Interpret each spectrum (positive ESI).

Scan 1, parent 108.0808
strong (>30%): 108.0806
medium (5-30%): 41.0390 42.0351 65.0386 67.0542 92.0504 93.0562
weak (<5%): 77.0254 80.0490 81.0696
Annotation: 2,6-Dimethylpyridine, C7H9N, [M+H]+, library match (level 2). SMILES n1c(C)cccc1C. Compound class: Organoheterocyclic compounds / Pyridines and derivatives.
Peaks: m/z 108.0806 C7H10N+ (precursor) | m/z 93.0562 C6H7N+• | m/z 80.0490 C5H6N+ (C2H4 lost) | m/z 67.0542 C5H7+ (C2H3N lost) | m/z 65.0386 C5H5+ (C2H5N lost) | m/z 41.0390 C3H5+ (C4H5N lost)

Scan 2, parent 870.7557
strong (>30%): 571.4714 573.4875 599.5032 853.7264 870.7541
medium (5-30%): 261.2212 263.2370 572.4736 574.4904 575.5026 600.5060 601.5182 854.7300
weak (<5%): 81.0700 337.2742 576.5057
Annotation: Lipid: TG 52:5 (C55H96O6, [M+NH4]+).
Peaks: m/z 870.7541 C55H100NO6+ (precursor) | m/z 853.7264 C55H97O6+ (NH3 lost) | m/z 601.5182 C39H69O4+ | m/z 599.5032 C39H67O4+ | m/z 575.5026 C37H67O4+ | m/z 573.4875 C37H65O4+ | m/z 571.4714 C37H63O4+ | m/z 263.2370 C18H31O+ | m/z 261.2212 C18H29O+ | m/z 81.0700 C6H9+

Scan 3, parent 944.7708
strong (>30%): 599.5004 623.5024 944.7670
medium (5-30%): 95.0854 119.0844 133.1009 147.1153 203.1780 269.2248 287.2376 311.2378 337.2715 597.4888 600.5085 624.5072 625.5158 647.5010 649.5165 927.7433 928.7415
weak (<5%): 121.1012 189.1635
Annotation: Level 3: TG 58:10 | C61H98O6 | [M+NH4]+.
Peaks: m/z 944.7670 C61H102NO6+ (precursor) | m/z 928.7415 C60H98NO6+ (CH4 lost) | m/z 927.7433 C61H99O6+ (NH3 lost) | m/z 649.5165 C43H69O4+ | m/z 647.5010 C43H67O4+ | m/z 625.5158 C41H69O4+ | m/z 623.5024 C41H67O4+ | m/z 599.5004 C39H67O4+ | m/z 597.4888 C39H65O4+ | m/z 311.2378 C22H31O+ | m/z 287.2376 C20H31O+ | m/z 269.2248 C20H29+ | m/z 189.1635 C14H21+ | m/z 133.1009 C10H13+ | m/z 121.1012 C9H13+ | m/z 119.0844 C9H11+ | m/z 95.0854 C7H11+

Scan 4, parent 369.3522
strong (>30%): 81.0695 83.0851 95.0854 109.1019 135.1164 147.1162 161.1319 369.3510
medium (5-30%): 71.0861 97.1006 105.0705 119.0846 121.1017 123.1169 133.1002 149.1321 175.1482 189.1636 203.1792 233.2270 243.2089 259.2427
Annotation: Ion formula C27H45+; adduct and structure open. Class: Steroids and steroid derivatives.
Peaks: m/z 369.3510 C27H45+ (precursor) | m/z 259.2427 C19H31+ | m/z 233.2270 C17H29+ | m/z 203.1792 C15H23+ | m/z 189.1636 C14H21+ | m/z 175.1482 C13H19+ | m/z 161.1319 C12H17+ | m/z 149.1321 C11H17+ | m/z 147.1162 C11H15+ | m/z 135.1164 C10H15+ | m/z 133.1002 C10H13+ | m/z 123.1169 C9H15+ | m/z 121.1017 C9H13+ | m/z 119.0846 C9H11+ | m/z 109.1019 C8H13+ | m/z 105.0705 C8H9+ | m/z 97.1006 C7H13+ | m/z 95.0854 C7H11+ | m/z 83.0851 C6H11+ | m/z 81.0695 C6H9+ | m/z 71.0861 C5H11+

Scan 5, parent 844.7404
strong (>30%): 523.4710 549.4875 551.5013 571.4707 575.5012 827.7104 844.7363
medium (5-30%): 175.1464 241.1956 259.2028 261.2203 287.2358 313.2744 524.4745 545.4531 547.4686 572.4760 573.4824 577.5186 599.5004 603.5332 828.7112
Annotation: Level 3: TG 50:4 | C53H94O6 | [M+NH4]+.
Peaks: m/z 844.7363 C53H98NO6+ (precursor) | m/z 827.7104 C53H95O6+ (NH3 lost) | m/z 603.5332 C39H71O4+ | m/z 599.5004 C39H67O4+ | m/z 577.5186 C37H69O4+ | m/z 575.5012 C37H67O4+ | m/z 571.4707 C37H63O4+ | m/z 551.5013 C35H67O4+ | m/z 549.4875 C35H65O4+ | m/z 523.4710 C33H63O4+ | m/z 313.2744 C19H37O3+ | m/z 287.2358 C20H31O+ | m/z 261.2203 C18H29O+ | m/z 241.1956 C18H25+

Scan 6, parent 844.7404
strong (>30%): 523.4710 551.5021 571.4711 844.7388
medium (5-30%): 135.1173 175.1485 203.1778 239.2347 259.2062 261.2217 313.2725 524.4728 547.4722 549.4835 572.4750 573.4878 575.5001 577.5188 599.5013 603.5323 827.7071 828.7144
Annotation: triacylglycerol; TG 50:4; C53H94O6; [M+NH4]+.
Peaks: m/z 844.7388 C53H98NO6+ (precursor) | m/z 603.5323 C39H71O4+ | m/z 599.5013 C39H67O4+ | m/z 577.5188 C37H69O4+ | m/z 575.5001 C37H67O4+ | m/z 573.4878 C37H65O4+ | m/z 571.4711 C37H63O4+ | m/z 551.5021 C35H67O4+ | m/z 547.4722 C35H63O4+ | m/z 523.4710 C33H63O4+ | m/z 313.2725 C19H37O3+ | m/z 261.2217 C18H29O+ | m/z 259.2062 C18H27O+ | m/z 175.1485 C13H19+ | m/z 135.1173 C10H15+

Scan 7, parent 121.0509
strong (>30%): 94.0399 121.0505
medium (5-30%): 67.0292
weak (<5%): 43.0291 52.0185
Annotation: [M+H]+, C5H4N4, c1ncc2nc[nH]c2n1, Purine [level 2]. Class: Organoheterocyclic compounds > Imidazopyrimidines.
Peaks: m/z 121.0505 C5H5N4+ (precursor) | m/z 94.0399 C4H4N3+ (HCN lost) | m/z 67.0292 C3H3N2+ (C2H2N2 lost) | m/z 52.0185 C3H2N+ (C2H3N3 lost)

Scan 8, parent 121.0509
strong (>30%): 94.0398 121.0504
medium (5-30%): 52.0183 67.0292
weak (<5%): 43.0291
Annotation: C5H4N4, seen as [M+H]+. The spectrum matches Purine, c1ncc2nc[nH]c2n1 (MSI level 2). Class: Organoheterocyclic compounds / Imidazopyrimidines.
Peaks: m/z 121.0504 C5H5N4+ (precursor) | m/z 94.0398 C4H4N3+ (HCN lost) | m/z 67.0292 C3H3N2+ (C2H2N2 lost) | m/z 52.0183 C3H2N+ (C2H3N3 lost)

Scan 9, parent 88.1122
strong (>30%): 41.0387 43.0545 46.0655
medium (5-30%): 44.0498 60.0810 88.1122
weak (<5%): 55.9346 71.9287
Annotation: C5H14N+; most likely C5H13N as [M+H]+. No structure assigned. Class: Organonitrogen compounds.
Candidates for C5H13N [M+H]+, with the chance of each: N-ethylpropan-1-amine, CCCNCC: 0.16 | N,N-dimethylpropan-1-amine, CCCN(C)C: 0.08 | N-ethylpropan-2-amine, CCNC(C)C: 0.04 | methanidyl-methyl-propan-2-ylazanium, [CH2-][NH+](C)C(C)C: 0.03 | none of these: 0.69
Peaks: m/z 88.1122 C5H14N+ (precursor) | m/z 60.0810 C3H10N+ (C2H4 lost) | m/z 46.0655 C2H8N+ (C3H6 lost) | m/z 44.0498 C2H6N+ (C3H8 lost) | m/z 43.0545 C3H7+ (C2H7N lost) | m/z 41.0387 C3H5+ (C2H9N lost)

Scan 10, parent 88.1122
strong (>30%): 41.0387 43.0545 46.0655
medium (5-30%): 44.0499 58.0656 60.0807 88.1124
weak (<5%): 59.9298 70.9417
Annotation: Ion formula probably C5H14N+. Class: Organonitrogen compounds.
Peaks: m/z 88.1124 C5H14N+ (precursor) | m/z 60.0807 C3H10N+ (C2H4 lost) | m/z 58.0656 C3H8N+ (C2H6 lost) | m/z 46.0655 C2H8N+ (C3H6 lost) | m/z 44.0499 C2H6N+ (C3H8 lost) | m/z 43.0545 C3H7+ (C2H7N lost) | m/z 41.0387 C3H5+ (C2H9N lost)

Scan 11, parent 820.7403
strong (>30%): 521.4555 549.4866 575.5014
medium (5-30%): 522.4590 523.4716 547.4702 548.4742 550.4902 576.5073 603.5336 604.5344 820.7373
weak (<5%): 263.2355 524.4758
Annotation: Lipid: TG 48:2 (C51H94O6, [M+NH4]+).
Peaks: m/z 820.7373 C51H98NO6+ (precursor) | m/z 603.5336 C39H71O4+ | m/z 575.5014 C37H67O4+ | m/z 549.4866 C35H65O4+ | m/z 547.4702 C35H63O4+ | m/z 523.4716 C33H63O4+ | m/z 521.4555 C33H61O4+

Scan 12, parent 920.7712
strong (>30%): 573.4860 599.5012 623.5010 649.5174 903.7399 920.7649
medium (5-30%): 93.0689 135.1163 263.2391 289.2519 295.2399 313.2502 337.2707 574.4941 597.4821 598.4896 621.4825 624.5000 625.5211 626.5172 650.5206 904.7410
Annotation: triacylglycerol; TG 56:8; C59H98O6; [M+NH4]+.
Peaks: m/z 920.7649 C59H102NO6+ (precursor) | m/z 903.7399 C59H99O6+ (NH3 lost) | m/z 649.5174 C43H69O4+ | m/z 624.5000 C40H66NO4+ | m/z 623.5010 C41H67O4+ | m/z 599.5012 C39H67O4+ | m/z 574.4941 C37H66O4+• | m/z 573.4860 C37H65O4+ | m/z 289.2519 C20H33O+ | m/z 135.1163 C10H15+ | m/z 93.0689 C7H9+

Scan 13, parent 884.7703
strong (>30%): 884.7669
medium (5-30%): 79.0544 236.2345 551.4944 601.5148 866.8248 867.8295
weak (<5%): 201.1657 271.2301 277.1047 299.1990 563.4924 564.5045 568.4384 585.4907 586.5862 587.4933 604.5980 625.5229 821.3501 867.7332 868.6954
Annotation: [M+NH4]+ of TG 53:5, C56H98O6 (rule-based lipid annotation). Sum composition; the individual chains are not resolved.
Peaks: m/z 884.7669 C56H102NO6+ (precursor) | m/z 563.4924 C35H65NO4+• | m/z 299.1990 C20H27O2+ | m/z 271.2301 C19H29N+• | m/z 79.0544 C6H7+

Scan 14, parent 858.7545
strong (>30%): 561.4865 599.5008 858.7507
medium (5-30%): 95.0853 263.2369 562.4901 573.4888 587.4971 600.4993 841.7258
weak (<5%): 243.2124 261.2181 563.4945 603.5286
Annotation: Lipid: TG 51:4 (C54H96O6, [M+NH4]+).
Peaks: m/z 858.7507 C54H100NO6+ (precursor) | m/z 841.7258 C54H97O6+ (NH3 lost) | m/z 600.4993 C38H66NO4+ | m/z 599.5008 C39H67O4+ | m/z 573.4888 C37H65O4+ | m/z 561.4865 C36H65O4+ | m/z 263.2369 C18H31O+ | m/z 95.0853 C7H11+

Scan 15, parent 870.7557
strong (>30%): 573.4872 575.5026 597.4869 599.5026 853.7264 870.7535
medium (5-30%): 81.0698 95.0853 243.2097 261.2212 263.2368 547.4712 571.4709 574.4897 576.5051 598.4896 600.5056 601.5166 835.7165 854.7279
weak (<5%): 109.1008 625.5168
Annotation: Lipid: TG 52:5 (C55H96O6, [M+NH4]+).
Peaks: m/z 870.7535 C55H100NO6+ (precursor) | m/z 853.7264 C55H97O6+ (NH3 lost) | m/z 835.7165 C55H95O5+ (H2O + NH3 lost) | m/z 625.5168 C41H69O4+ | m/z 601.5166 C39H69O4+ | m/z 599.5026 C39H67O4+ | m/z 597.4869 C39H65O4+ | m/z 575.5026 C37H67O4+ | m/z 573.4872 C37H65O4+ | m/z 571.4709 C37H63O4+ | m/z 547.4712 C35H63O4+ | m/z 263.2368 C18H31O+ | m/z 261.2212 C18H29O+ | m/z 243.2097 C18H27+ | m/z 109.1008 C8H13+ | m/z 95.0853 C7H11+ | m/z 81.0698 C6H9+

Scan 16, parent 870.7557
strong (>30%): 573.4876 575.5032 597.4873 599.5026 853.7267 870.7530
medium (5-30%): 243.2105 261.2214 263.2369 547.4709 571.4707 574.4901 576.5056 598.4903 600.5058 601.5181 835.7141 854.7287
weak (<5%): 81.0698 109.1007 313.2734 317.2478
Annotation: Level 3: TG 52:5 | C55H96O6 | [M+NH4]+.
Peaks: m/z 870.7530 C55H100NO6+ (precursor) | m/z 853.7267 C55H97O6+ (NH3 lost) | m/z 835.7141 C55H95O5+ (H2O + NH3 lost) | m/z 601.5181 C39H69O4+ | m/z 599.5026 C39H67O4+ | m/z 597.4873 C39H65O4+ | m/z 575.5032 C37H67O4+ | m/z 573.4876 C37H65O4+ | m/z 571.4707 C37H63O4+ | m/z 547.4709 C35H63O4+ | m/z 317.2478 C21H33O2+ | m/z 313.2734 C19H37O3+ | m/z 263.2369 C18H31O+ | m/z 261.2214 C18H29O+ | m/z 243.2105 C18H27+ | m/z 109.1007 C8H13+ | m/z 81.0698 C6H9+

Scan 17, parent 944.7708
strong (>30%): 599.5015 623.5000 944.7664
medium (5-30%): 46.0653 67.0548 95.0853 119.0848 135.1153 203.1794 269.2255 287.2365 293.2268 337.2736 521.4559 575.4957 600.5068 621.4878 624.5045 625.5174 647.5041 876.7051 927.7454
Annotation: Ion formula C61H102NO6+; adduct and structure open.
Peaks: m/z 944.7664 C61H102NO6+ (precursor) | m/z 927.7454 C61H99O6+ (NH3 lost) | m/z 876.7051 C56H94NO6+ (C5H8 lost) | m/z 647.5041 C43H67O4+ | m/z 625.5174 C41H69O4+ | m/z 623.5000 C41H67O4+ | m/z 621.4878 C41H65O4+ | m/z 599.5015 C39H67O4+ | m/z 521.4559 C33H61O4+ | m/z 337.2736 C21H37O3+ | m/z 293.2268 C22H29+ | m/z 287.2365 C20H31O+ | m/z 269.2255 C20H29+ | m/z 203.1794 C15H23+ | m/z 119.0848 C9H11+ | m/z 95.0853 C7H11+ | m/z 67.0548 C5H7+

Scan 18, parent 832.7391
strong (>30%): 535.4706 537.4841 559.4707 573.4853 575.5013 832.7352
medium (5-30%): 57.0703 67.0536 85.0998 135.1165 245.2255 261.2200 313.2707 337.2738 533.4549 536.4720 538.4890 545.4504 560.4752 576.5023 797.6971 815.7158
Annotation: Lipid: TG 49:3 (C52H94O6, [M+NH4]+).
Peaks: m/z 832.7352 C52H98NO6+ (precursor) | m/z 797.6971 C52H93O5+ (H2O + NH3 lost) | m/z 575.5013 C37H67O4+ | m/z 573.4853 C37H65O4+ | m/z 559.4707 C36H63O4+ | m/z 535.4706 C34H63O4+ | m/z 533.4549 C34H61O4+ | m/z 337.2738 C21H37O3+ | m/z 261.2200 C18H29O+ | m/z 245.2255 C18H29+ | m/z 135.1165 C10H15+ | m/z 67.0536 C5H7+ | m/z 57.0703 C4H9+

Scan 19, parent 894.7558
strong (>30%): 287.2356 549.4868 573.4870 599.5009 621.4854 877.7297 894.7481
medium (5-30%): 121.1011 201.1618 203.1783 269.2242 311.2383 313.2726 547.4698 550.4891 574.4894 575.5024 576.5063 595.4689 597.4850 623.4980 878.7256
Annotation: [M+NH4]+ of TG 54:7, C57H96O6 (rule-based lipid annotation). Only the total of carbons and double bonds is known.
Peaks: m/z 894.7481 C57H100NO6+ (precursor) | m/z 878.7256 C56H96NO6+ (CH4 lost) | m/z 877.7297 C57H97O6+ (NH3 lost) | m/z 621.4854 C41H65O4+ | m/z 599.5009 C39H67O4+ | m/z 597.4850 C39H65O4+ | m/z 595.4689 C39H63O4+ | m/z 575.5024 C37H67O4+ | m/z 573.4870 C37H65O4+ | m/z 549.4868 C35H65O4+ | m/z 547.4698 C35H63O4+ | m/z 313.2726 C19H37O3+ | m/z 287.2356 C20H31O+ | m/z 203.1783 C15H23+ | m/z 121.1011 C9H13+

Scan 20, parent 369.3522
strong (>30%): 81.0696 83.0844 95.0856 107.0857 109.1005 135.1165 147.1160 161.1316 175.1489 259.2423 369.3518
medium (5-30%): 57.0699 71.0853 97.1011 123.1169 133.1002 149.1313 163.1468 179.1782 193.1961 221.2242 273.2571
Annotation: Ion formula C27H45+; adduct and structure open. Class: Steroids and steroid derivatives.
Candidates, with the chance of each: Cholestan-3-One, CC(C)CCCC(C)C1CCC2C3CCC4CC(=O)CCC4(C)C3CCC12C as [M+H-H2O]+: 0.18 | 5-beta-cholestan-3-beta,6-beta-diol, CC(C)CCCC(C)C1CCC2C3CC(O)C4CC(O)CCC4(C)C3CCC12C as [M+H-2H2O]+: 0.07 | 5beta-cholestane-3alpha,7alpha-diol, CC(C)CCCC(C)C1CCC2C3C(O)CC4CC(O)CCC4(C)C3CCC12C as [M+H-2H2O]+: 0.06 | 5alpha-Hydroxycholesterol, CC(C)CCCC(C)C1CCC2C3CCC4(O)CC(O)CCC4(C)C3CCC12C as [M+H-2H2O]+: 0.06 | CC(C)CCCC(C)C1CCC2C3CCC4CC(O)CC(O)C4(C)C3CCC12C as [M+H-2H2O]+: 0.05 | none of these: 0.58
Peaks: m/z 369.3518 C27H45+ (precursor) | m/z 273.2571 C20H33+ (C7H12 lost) | m/z 259.2423 C19H31+ | m/z 179.1782 C13H23+ | m/z 161.1316 C12H17+ | m/z 149.1313 C11H17+ | m/z 147.1160 C11H15+ | m/z 135.1165 C10H15+ | m/z 133.1002 C10H13+ | m/z 123.1169 C9H15+ | m/z 109.1005 C8H13+ | m/z 107.0857 C8H11+ | m/z 97.1011 C7H13+ | m/z 95.0856 C7H11+ | m/z 83.0844 C6H11+ | m/z 81.0696 C6H9+ | m/z 71.0853 C5H11+ | m/z 57.0699 C4H9+

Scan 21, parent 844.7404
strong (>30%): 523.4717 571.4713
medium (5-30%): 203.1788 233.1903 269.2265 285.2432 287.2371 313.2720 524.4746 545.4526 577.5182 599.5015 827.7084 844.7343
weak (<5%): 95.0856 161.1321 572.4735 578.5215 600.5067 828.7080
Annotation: [M+NH4]+ of TG 50:4, C53H94O6 (rule-based lipid annotation).
Peaks: m/z 844.7343 C53H98NO6+ (precursor) | m/z 827.7084 C53H95O6+ (NH3 lost) | m/z 599.5015 C39H67O4+ | m/z 577.5182 C37H69O4+ | m/z 571.4713 C37H63O4+ | m/z 523.4717 C33H63O4+ | m/z 313.2720 C19H37O3+ | m/z 287.2371 C20H31O+ | m/z 285.2432 C17H33O3+ | m/z 269.2265 C20H29+ | m/z 233.1903 C16H25O+ | m/z 203.1788 C15H23+

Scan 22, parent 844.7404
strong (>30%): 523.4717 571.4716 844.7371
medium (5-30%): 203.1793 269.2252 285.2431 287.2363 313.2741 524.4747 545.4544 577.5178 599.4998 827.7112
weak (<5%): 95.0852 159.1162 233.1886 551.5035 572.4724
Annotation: Lipid: TG 50:4 (C53H94O6, [M+NH4]+).
Peaks: m/z 844.7371 C53H98NO6+ (precursor) | m/z 827.7112 C53H95O6+ (NH3 lost) | m/z 577.5178 C37H69O4+ | m/z 571.4716 C37H63O4+ | m/z 551.5035 C35H67O4+ | m/z 545.4544 C35H61O4+ | m/z 523.4717 C33H63O4+ | m/z 313.2741 C19H37O3+ | m/z 287.2363 C20H31O+ | m/z 285.2431 C17H33O3+ | m/z 269.2252 C20H29+ | m/z 203.1793 C15H23+

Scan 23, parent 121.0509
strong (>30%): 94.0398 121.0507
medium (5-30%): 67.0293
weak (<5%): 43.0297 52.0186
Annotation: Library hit: Purine; C5H4N4; [M+H]+; c1ncc2nc[nH]c2n1.
Peaks: m/z 121.0507 C5H5N4+ (precursor) | m/z 94.0398 C4H4N3+ (HCN lost) | m/z 67.0293 C3H3N2+ (C2H2N2 lost) | m/z 52.0186 C3H2N+ (C2H3N3 lost)

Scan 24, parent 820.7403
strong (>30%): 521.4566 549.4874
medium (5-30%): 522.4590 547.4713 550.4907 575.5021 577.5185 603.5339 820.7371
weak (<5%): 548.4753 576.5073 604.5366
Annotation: Level 3: TG 48:2 | C51H94O6 | [M+NH4]+. Sum composition; the individual chains are not resolved.
Peaks: m/z 820.7371 C51H98NO6+ (precursor) | m/z 603.5339 C39H71O4+ | m/z 577.5185 C37H69O4+ | m/z 575.5021 C37H67O4+ | m/z 549.4874 C35H65O4+ | m/z 547.4713 C35H63O4+ | m/z 521.4566 C33H61O4+

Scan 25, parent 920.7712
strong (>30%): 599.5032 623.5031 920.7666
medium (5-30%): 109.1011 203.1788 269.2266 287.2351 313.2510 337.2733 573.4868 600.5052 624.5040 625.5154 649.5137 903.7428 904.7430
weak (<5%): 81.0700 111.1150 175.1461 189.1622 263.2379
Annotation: Lipid: TG 56:8 (C59H98O6, [M+NH4]+).
Peaks: m/z 920.7666 C59H102NO6+ (precursor) | m/z 903.7428 C59H99O6+ (NH3 lost) | m/z 625.5154 C41H69O4+ | m/z 623.5031 C41H67O4+ | m/z 599.5032 C39H67O4+ | m/z 573.4868 C37H65O4+ | m/z 337.2733 C21H37O3+ | m/z 313.2510 C22H33O+ | m/z 269.2266 C20H29+ | m/z 203.1788 C15H23+ | m/z 109.1011 C8H13+

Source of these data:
Source: Homo sapiens
Mass spectrometer: 6545 Q-TOF LC/MS
This injection: dose: 40 uL injection
Title: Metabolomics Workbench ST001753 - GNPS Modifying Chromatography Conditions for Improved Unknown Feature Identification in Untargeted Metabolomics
